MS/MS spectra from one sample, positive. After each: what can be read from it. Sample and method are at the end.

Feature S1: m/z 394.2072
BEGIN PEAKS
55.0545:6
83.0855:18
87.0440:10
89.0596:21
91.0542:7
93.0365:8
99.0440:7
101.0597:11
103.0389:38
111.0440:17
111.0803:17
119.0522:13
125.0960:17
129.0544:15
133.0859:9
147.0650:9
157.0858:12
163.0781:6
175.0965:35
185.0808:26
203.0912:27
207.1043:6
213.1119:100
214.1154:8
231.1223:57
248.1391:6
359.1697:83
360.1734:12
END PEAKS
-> C17H32NO9+; most likely C17H28O9 as [M+NH4]+. No structure assigned. Retention 232 s.
Peaks: 55.0545 C4H7+; 83.0855 C6H11+; 87.0440 C4H7O2+; 89.0596 C4H9O2+; 91.0542 C7H7+; 99.0440 C5H7O2+; 101.0597 C5H9O2+; 103.0389 C4H7O3+; 111.0440 C6H7O2+; 111.0803 C7H11O+; 125.0960 C8H13O+; 129.0544 C6H9O3+; 133.0859 C6H13O3+; 147.0650 C6H11O4+; 157.0858 C8H13O3+; 175.0965 C8H15O4+; 185.0808 C9H13O4+; 203.0912 C9H15O5+; 213.1119 C11H17O4+; 231.1223 C11H19O5+; 359.1697 C17H27O8+

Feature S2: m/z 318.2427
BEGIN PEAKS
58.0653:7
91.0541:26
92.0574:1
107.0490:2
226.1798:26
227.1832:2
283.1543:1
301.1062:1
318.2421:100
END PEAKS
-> Ion formula C20H32NO2+; adduct and structure open. Retention 234 s.
Peaks: 58.0653 C3H8N+; 91.0541 C7H7+; 107.0490 C7H7O+; 226.1798 C13H24NO2+; 318.2421 C20H32NO2+ (precursor)

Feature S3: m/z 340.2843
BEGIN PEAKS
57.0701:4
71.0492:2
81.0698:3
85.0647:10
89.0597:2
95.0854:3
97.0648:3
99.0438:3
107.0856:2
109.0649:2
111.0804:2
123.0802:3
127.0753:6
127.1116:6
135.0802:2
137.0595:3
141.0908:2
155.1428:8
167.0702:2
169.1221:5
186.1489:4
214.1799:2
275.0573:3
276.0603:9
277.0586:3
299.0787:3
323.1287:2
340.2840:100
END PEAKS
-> Ion formula C20H38NO3+; adduct and structure open. Retention 235 s.
Peaks: 57.0701 C4H9+; 71.0492 C4H7O+; 81.0698 C6H9+; 85.0647 C5H9O+; 95.0854 C7H11+; 97.0648 C6H9O+; 99.0438 C5H7O2+; 107.0856 C8H11+; 109.0649 C7H9O+; 111.0804 C7H11O+; 123.0802 C8H11O+; 127.0753 C7H11O2+; 127.1116 C8H15O+; 135.0802 C9H11O+; 137.0595 C8H9O2+; 141.0908 C8H13O2+; 155.1428 C10H19O+; 167.0702 C9H11O3+; 169.1221 C10H17O2+; 186.1489 C10H20NO2+; 214.1799 C12H24NO2+; 340.2840 C20H38NO3+ (precursor)

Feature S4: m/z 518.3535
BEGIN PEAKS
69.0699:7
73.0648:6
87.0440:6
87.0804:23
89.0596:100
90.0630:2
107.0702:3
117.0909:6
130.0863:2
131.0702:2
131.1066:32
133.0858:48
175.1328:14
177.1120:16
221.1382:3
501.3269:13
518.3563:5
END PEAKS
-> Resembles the [M+NH4]+ spectrum of dodecaethylene glycol (OCCOCCOCCOCCOCCOCCOCCOCCOCCOCCOCCOCCO, m/z 564.3590); the precursor differs by -CH2O2. That gives C23H48O11 ([M+NH4]+). The formula is firmer than the structure. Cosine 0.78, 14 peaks. Retention 236 s.
Peaks: 73.0648 C4H9O+; 87.0440 C4H7O2+; 87.0804 C5H11O+; 89.0596 C4H9O2+; 117.0909 C6H13O2+; 131.0702 C6H11O3+; 131.1066 C7H15O2+; 133.0858 C6H13O3+; 175.1328 C9H19O3+; 177.1120 C8H17O4+; 221.1382 C10H21O5+; 501.3269 C23H49O11+; 518.3563 C23H52NO11+ (precursor)

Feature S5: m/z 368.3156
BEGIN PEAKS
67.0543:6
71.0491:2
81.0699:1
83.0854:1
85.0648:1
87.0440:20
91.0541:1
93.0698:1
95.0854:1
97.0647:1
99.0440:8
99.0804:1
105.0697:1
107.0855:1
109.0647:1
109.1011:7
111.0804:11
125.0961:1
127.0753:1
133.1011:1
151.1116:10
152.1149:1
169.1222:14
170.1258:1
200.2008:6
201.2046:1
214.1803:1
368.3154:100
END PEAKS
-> Best ion formula, uncertain: C22H42NO3+. Retention 237 s.
Peaks: 67.0543 C5H7+; 71.0491 C4H7O+; 81.0699 C6H9+; 85.0648 C5H9O+; 87.0440 C4H7O2+; 91.0541 C7H7+; 93.0698 C7H9+; 99.0440 C5H7O2+; 99.0804 C6H11O+; 107.0855 C8H11+; 109.1011 C8H13+; 111.0804 C7H11O+; 133.1011 C10H13+; 151.1116 C10H15O+; 169.1222 C10H17O2+; 200.2008 C12H26NO+; 214.1803 C12H24NO2+; 368.3154 C22H42NO3+ (precursor)

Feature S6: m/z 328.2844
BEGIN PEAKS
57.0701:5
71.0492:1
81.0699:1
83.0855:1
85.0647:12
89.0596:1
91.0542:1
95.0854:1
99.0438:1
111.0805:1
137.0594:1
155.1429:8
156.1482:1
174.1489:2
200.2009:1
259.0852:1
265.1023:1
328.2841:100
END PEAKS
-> Ion formula C19H38NO3+; adduct and structure open. Likely class: Fatty Acyls. Retention 237 s.
Peaks: 57.0701 C4H9+; 71.0492 C4H7O+; 81.0699 C6H9+; 83.0855 C6H11+; 85.0647 C5H9O+; 91.0542 C7H7+; 95.0854 C7H11+; 99.0438 C5H7O2+; 111.0805 C7H11O+; 137.0594 C8H9O2+; 155.1429 C10H19O+; 174.1489 C9H20NO2+; 200.2009 C12H26NO+; 328.2841 C19H38NO3+ (precursor)

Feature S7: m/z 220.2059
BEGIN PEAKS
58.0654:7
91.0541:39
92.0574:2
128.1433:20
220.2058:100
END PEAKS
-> Ion formula C15H26N+; adduct and structure open. Likely class: Benzene and substituted derivatives. Retention 238 s.
Peaks: 58.0654 C3H8N+; 91.0541 C7H7+; 128.1433 C8H18N+; 220.2058 C15H26N+ (precursor)

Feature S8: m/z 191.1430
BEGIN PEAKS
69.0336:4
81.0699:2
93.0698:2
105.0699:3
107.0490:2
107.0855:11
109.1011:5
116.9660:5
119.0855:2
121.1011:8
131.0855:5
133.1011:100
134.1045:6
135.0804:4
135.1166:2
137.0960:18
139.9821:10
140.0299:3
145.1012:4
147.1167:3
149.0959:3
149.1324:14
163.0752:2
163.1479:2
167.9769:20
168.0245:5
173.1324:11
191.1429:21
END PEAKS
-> Ion formula C13H19O+; adduct and structure open. Retention 239 s.
Ranked candidates: CC1=CC(=O)CC(C)(C)C1C=CC(C)O as [M+H-H2O]+ 4%; 4-(2,6,6-Trimethylcyclohexa-1,3-dienyl)but-3-en-2-one, CC(=O)C=CC1=C(C)C=CCC1(C)C as [M+H]+ 4%; CC(=O)C=CC1C(C)=CCC(O)C1(C)C as [M+H-H2O]+ 4%; Megastigmatrienone, C=CC=CC1C(C)=CC(=O)CC1(C)C as [M+H]+ 3%; not listed 85%
Peaks: 69.0336 C4H5O+; 107.0855 C8H11+; 109.1011 C8H13+; 121.1011 C9H13+; 131.0855 C10H11+; 133.1011 C10H13+; 135.0804 C9H11O+; 137.0960 C9H13O+; 145.1012 C11H13+; 149.1324 C11H17+; 173.1324 C13H17+; 191.1429 C13H19O+ (precursor)

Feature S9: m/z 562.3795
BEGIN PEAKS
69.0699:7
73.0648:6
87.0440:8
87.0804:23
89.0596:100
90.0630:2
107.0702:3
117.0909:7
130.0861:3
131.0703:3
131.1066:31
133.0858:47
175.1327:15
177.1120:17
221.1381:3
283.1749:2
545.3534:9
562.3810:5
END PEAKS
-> C25H56NO12+; most likely C25H52O12 as [M+NH4]+. No structure assigned. Likely class: Organooxygen compounds. Retention 240 s.
Ranked candidates for C25H52O12 [M+NH4]+: CCCOCCOCCOCCOCCOCCOCCOCCOCCOCCOCCOCCO 43%; CC(C)OCCOCCOCCOCCOCCOCCOCCOCCOCCOCCOCCO 24%; not listed 33%
Peaks: 69.0699 C5H9+; 73.0648 C4H9O+; 87.0440 C4H7O2+; 87.0804 C5H11O+; 89.0596 C4H9O2+; 117.0909 C6H13O2+; 131.1066 C7H15O2+; 133.0858 C6H13O3+; 175.1327 C9H19O3+; 177.1120 C8H17O4+; 545.3534 C25H53O12+; 562.3810 C25H56NO12+ (precursor)

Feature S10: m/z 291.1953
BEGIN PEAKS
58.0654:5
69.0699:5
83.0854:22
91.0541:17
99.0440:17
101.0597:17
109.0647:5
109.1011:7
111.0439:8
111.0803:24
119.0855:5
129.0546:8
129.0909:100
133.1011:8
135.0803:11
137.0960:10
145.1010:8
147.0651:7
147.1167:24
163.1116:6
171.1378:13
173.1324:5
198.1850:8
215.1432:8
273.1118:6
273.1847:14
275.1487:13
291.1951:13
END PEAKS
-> Ion formula C18H27O3+; adduct and structure open. Retention 241 s.
Peaks: 69.0699 C5H9+; 83.0854 C6H11+; 91.0541 C7H7+; 99.0440 C5H7O2+; 101.0597 C5H9O2+; 109.0647 C7H9O+; 109.1011 C8H13+; 111.0439 C6H7O2+; 111.0803 C7H11O+; 119.0855 C9H11+; 129.0546 C6H9O3+; 129.0909 C7H13O2+; 133.1011 C10H13+; 135.0803 C9H11O+; 137.0960 C9H13O+; 145.1010 C11H13+; 147.1167 C11H15+; 163.1116 C11H15O+; 171.1378 C10H19O2+; 173.1324 C13H17+; 215.1432 C15H19O+; 273.1847 C18H25O2+; 291.1951 C18H27O3+ (precursor)

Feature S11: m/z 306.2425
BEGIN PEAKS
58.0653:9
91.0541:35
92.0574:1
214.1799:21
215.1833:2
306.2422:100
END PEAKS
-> Ion formula C19H32NO2+; adduct and structure open. Likely class: Benzene and substituted derivatives. Retention 241 s.
Peaks: 58.0653 C3H8N+; 91.0541 C7H7+; 214.1799 C12H24NO2+; 306.2422 C19H32NO2+ (precursor)

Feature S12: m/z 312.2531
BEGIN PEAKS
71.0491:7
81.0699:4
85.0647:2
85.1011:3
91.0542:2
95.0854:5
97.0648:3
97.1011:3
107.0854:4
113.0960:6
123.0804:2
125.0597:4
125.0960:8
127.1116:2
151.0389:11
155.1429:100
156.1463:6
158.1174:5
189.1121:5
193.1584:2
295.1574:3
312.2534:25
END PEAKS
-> Ion formula C18H34NO3+; adduct and structure open. Retention 242 s.
Peaks: 71.0491 C4H7O+; 81.0699 C6H9+; 95.0854 C7H11+; 113.0960 C7H13O+; 125.0597 C7H9O2+; 125.0960 C8H13O+; 155.1429 C10H19O+; 158.1174 C8H16NO2+; 312.2534 C18H34NO3+ (precursor)

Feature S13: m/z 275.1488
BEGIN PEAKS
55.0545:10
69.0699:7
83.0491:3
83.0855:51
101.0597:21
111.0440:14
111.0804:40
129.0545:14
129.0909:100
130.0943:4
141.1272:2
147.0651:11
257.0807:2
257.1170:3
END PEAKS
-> C13H23O6+; most likely C13H22O6 as [M+H]+. No structure assigned. Retention 242 s.
Peaks: 55.0545 C4H7+; 69.0699 C5H9+; 83.0855 C6H11+; 101.0597 C5H9O2+; 111.0440 C6H7O2+; 111.0804 C7H11O+; 129.0545 C6H9O3+; 129.0909 C7H13O2+; 147.0651 C6H11O4+

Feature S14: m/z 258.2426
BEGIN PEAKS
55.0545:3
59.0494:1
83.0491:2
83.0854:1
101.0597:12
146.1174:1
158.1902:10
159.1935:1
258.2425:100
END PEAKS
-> C15H32NO2+; most likely C15H32NO2 as [M]+. No structure assigned. Retention 243 s.
Ranked candidates for C15H32NO2 [M]+: CCCCCCCC[N+](C)(C)CCCCC(=O)O (in silico) 20%; not listed 80%
Peaks: 55.0545 C4H7+; 59.0494 C3H7O+; 83.0491 C5H7O+; 83.0854 C6H11+; 101.0597 C5H9O2+; 146.1174 C7H16NO2+; 158.1902 C10H24N+; 258.2425 C15H32NO2+ (precursor)

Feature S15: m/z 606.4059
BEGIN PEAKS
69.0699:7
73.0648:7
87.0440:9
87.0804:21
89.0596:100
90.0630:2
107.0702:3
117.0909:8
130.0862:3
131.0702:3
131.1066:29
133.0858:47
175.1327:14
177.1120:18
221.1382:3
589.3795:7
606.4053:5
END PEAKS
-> C27H60NO13+; most likely C27H56O13 as [M+NH4]+. No structure assigned. Likely class: Organooxygen compounds. Retention 244 s.
Ranked candidates for C27H56O13 [M+NH4]+: CCCOCCOCCOCCOCCOCCOCCOCCOCCOCCOCCOCCOCCO 28%; CC(C)OCCOCCOCCOCCOCCOCCOCCOCCOCCOCCOCCOCCO 24%; not listed 48%
Peaks: 69.0699 C5H9+; 73.0648 C4H9O+; 87.0440 C4H7O2+; 87.0804 C5H11O+; 89.0596 C4H9O2+; 117.0909 C6H13O2+; 131.1066 C7H15O2+; 133.0858 C6H13O3+; 175.1327 C9H19O3+; 177.1120 C8H17O4+; 589.3795 C27H57O13+; 606.4053 C27H60NO13+ (precursor)

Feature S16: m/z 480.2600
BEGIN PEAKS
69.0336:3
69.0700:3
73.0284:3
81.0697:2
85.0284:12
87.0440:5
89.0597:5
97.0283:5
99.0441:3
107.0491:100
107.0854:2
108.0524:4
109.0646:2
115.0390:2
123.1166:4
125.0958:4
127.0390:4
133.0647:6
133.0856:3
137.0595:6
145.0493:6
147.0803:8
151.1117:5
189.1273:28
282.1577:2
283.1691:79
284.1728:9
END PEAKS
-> Tentative: 2-[1,7-bis(4-hydroxyphenyl)heptan-3-yloxy]-6-(hydroxymethyl)oxane-3,4,5-triol (C25H34O8, [M+NH4]+), OCC1OC(OC(CCCCc2ccc(O)cc2)CCc2ccc(O)cc2)C(O)C(O)C1O, or a close isomer. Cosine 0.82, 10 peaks. Retention 245 s.
Peaks: 69.0336 C4H5O+; 85.0284 C4H5O2+; 97.0283 C5H5O2+; 107.0491 C7H7O+; 127.0390 C6H7O3+; 133.0647 C9H9O+; 145.0493 C6H9O4+; 147.0803 C10H11O+; 189.1273 C13H17O+; 283.1691 C19H23O2+

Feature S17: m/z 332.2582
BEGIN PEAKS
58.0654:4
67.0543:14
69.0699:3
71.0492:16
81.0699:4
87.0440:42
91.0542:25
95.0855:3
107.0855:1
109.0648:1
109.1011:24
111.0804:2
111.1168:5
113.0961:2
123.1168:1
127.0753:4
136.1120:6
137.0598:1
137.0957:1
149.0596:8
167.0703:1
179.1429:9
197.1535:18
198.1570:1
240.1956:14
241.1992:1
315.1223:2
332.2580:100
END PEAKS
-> Best ion formula, uncertain: C21H34NO2+. Retention 245 s.
Peaks: 58.0654 C3H8N+; 67.0543 C5H7+; 69.0699 C5H9+; 71.0492 C4H7O+; 81.0699 C6H9+; 87.0440 C4H7O2+; 91.0542 C7H7+; 95.0855 C7H11+; 109.1011 C8H13+; 111.0804 C7H11O+; 111.1168 C8H15+; 113.0961 C7H13O+; 127.0753 C7H11O2+; 136.1120 C9H14N+; 149.0596 C9H9O2+; 179.1429 C12H19O+; 197.1535 C12H21O2+; 240.1956 C14H26NO2+; 332.2580 C21H34NO2+ (precursor)

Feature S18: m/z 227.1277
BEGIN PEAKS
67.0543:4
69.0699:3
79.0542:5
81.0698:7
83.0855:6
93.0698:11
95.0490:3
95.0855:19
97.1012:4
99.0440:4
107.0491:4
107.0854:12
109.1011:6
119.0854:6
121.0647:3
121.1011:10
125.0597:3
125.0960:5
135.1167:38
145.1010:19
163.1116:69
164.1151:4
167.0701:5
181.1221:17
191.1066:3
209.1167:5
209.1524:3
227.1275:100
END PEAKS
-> Level 3: related to the [M+H]+ ion of Dodecanedioic acid, O=C(O)CCCCCCCCCCC(=O)O, with -H4 (-4.0313 Da). Formula C12H18O4, [M+H]+. The formula is firmer than the structure. Retention 246 s.
Peaks: 67.0543 C5H7+; 69.0699 C5H9+; 79.0542 C6H7+; 81.0698 C6H9+; 83.0855 C6H11+; 93.0698 C7H9+; 95.0490 C6H7O+; 95.0855 C7H11+; 97.1012 C7H13+; 107.0491 C7H7O+; 107.0854 C8H11+; 109.1011 C8H13+; 119.0854 C9H11+; 121.0647 C8H9O+; 121.1011 C9H13+; 125.0597 C7H9O2+; 125.0960 C8H13O+; 135.1167 C10H15+; 145.1010 C11H13+; 163.1116 C11H15O+; 181.1221 C11H17O2+; 191.1066 C12H15O2+; 209.1167 C12H17O3+; 227.1275 C12H19O4+ (precursor)

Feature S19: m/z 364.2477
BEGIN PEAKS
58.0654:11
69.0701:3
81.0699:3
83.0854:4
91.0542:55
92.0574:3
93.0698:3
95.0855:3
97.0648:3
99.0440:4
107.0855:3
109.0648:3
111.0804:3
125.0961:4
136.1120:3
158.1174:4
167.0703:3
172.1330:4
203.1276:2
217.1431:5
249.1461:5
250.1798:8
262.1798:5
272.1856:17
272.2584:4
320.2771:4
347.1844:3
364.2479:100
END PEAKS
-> Ion formula C21H34NO4+; adduct and structure open. Retention 247 s.
Peaks: 58.0654 C3H8N+; 69.0701 C5H9+; 81.0699 C6H9+; 83.0854 C6H11+; 91.0542 C7H7+; 93.0698 C7H9+; 95.0855 C7H11+; 97.0648 C6H9O+; 99.0440 C5H7O2+; 107.0855 C8H11+; 109.0648 C7H9O+; 111.0804 C7H11O+; 125.0961 C8H13O+; 136.1120 C9H14N+; 158.1174 C8H16NO2+; 167.0703 C9H11O3+; 172.1330 C9H18NO2+; 203.1276 C10H19O4+; 217.1431 C11H21O4+; 250.1798 C15H24NO2+; 262.1798 C16H24NO2+; 272.1856 C14H26NO4+; 364.2479 C21H34NO4+ (precursor)

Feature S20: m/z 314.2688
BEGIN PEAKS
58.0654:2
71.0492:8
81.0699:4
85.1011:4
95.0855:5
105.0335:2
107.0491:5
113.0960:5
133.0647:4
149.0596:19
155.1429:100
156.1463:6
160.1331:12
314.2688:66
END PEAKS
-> Ion formula C18H36NO3+; adduct and structure open. Retention 247 s.
Peaks: 71.0492 C4H7O+; 85.1011 C6H13+; 95.0855 C7H11+; 107.0491 C7H7O+; 113.0960 C7H13O+; 155.1429 C10H19O+; 160.1331 C8H18NO2+; 314.2688 C18H36NO3+ (precursor)

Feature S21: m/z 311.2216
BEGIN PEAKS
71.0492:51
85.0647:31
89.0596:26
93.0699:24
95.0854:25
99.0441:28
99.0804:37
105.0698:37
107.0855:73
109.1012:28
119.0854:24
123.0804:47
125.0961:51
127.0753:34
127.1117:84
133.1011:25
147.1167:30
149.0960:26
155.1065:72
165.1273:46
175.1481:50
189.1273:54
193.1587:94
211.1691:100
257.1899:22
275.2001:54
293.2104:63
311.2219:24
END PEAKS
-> Ion formula C18H31O4+; adduct and structure open. Retention 248 s.
Peaks: 71.0492 C4H7O+; 85.0647 C5H9O+; 93.0699 C7H9+; 95.0854 C7H11+; 99.0441 C5H7O2+; 99.0804 C6H11O+; 105.0698 C8H9+; 107.0855 C8H11+; 109.1012 C8H13+; 119.0854 C9H11+; 123.0804 C8H11O+; 125.0961 C8H13O+; 127.0753 C7H11O2+; 127.1117 C8H15O+; 133.1011 C10H13+; 147.1167 C11H15+; 149.0960 C10H13O+; 155.1065 C9H15O2+; 165.1273 C11H17O+; 175.1481 C13H19+; 193.1587 C13H21O+; 211.1691 C13H23O2+; 257.1899 C18H25O+; 275.2001 C18H27O2+; 293.2104 C18H29O3+; 311.2219 C18H31O4+ (precursor)

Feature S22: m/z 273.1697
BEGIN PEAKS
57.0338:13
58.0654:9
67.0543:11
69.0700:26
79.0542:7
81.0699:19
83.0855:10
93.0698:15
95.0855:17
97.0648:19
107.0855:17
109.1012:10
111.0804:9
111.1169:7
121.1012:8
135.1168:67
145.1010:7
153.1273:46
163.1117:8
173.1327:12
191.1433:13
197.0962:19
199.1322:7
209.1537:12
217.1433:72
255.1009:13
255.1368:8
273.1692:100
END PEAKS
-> C14H25O5+; most likely C14H24O5 as [M+H]+. No structure assigned. Retention 248 s.
Peaks: 57.0338 C3H5O+; 67.0543 C5H7+; 69.0700 C5H9+; 79.0542 C6H7+; 81.0699 C6H9+; 83.0855 C6H11+; 93.0698 C7H9+; 95.0855 C7H11+; 97.0648 C6H9O+; 107.0855 C8H11+; 109.1012 C8H13+; 111.0804 C7H11O+; 111.1169 C8H15+; 121.1012 C9H13+; 135.1168 C10H15+; 145.1010 C11H13+; 153.1273 C10H17O+; 163.1117 C11H15O+; 173.1327 C13H17+; 191.1433 C13H19O+; 199.1322 C11H19O3+; 209.1537 C13H21O2+; 217.1433 C11H21O4+; 273.1692 C14H25O5+ (precursor)

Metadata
Source given for the study: built environment
Mass spectrometer: Q Exactive
Sample metadata: extract: 50% ethanol; setting: research building; surface location: water_fountain; method: C18 positive ESI Q Exactive Plus; material: plastic surface swab
Data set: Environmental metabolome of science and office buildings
